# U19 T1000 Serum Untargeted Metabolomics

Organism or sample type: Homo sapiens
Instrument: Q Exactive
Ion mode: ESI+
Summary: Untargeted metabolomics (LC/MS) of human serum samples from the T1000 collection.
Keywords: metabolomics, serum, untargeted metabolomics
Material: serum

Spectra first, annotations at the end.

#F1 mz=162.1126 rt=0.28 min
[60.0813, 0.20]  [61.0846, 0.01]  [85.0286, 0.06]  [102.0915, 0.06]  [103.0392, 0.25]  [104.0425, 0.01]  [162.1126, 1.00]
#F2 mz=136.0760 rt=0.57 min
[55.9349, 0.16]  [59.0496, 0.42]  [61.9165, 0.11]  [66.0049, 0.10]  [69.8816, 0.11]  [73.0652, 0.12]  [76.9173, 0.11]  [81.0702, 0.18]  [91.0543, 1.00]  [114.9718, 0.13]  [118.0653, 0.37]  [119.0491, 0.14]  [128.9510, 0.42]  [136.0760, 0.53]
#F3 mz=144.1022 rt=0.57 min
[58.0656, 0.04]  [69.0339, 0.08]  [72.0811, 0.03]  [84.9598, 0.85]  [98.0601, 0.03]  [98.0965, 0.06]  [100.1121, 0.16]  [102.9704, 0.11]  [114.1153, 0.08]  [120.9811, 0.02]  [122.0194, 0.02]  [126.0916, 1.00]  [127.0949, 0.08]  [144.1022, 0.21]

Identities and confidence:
F1 (162.1126): Ion formula C7H16NO3+; adduct and structure open.
Peak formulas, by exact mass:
162.1126 C7H16NO3+ (precursor)
103.0392 C4H7O3+
102.0915 C5H12NO+
85.0286 C4H5O2+
60.0813 C3H10N+
F2 (136.0760): Ion formula C8H10NO+; adduct and structure open. May be an in-source fragment.
Peak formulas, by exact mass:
136.0760 C8H10NO+ (precursor)
119.0491 C8H7O+
118.0653 C8H8N+
91.0543 C7H7+
81.0702 C6H9+
59.0496 C3H7O+
F3 (144.1022): Ion formula C7H14NO2+; adduct and structure open.
Peak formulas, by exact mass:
144.1022 C7H14NO2+ (precursor)
126.0916 C7H12NO+
100.1121 C6H14N+
98.0965 C6H12N+
69.0339 C4H5O+
58.0656 C3H8N+
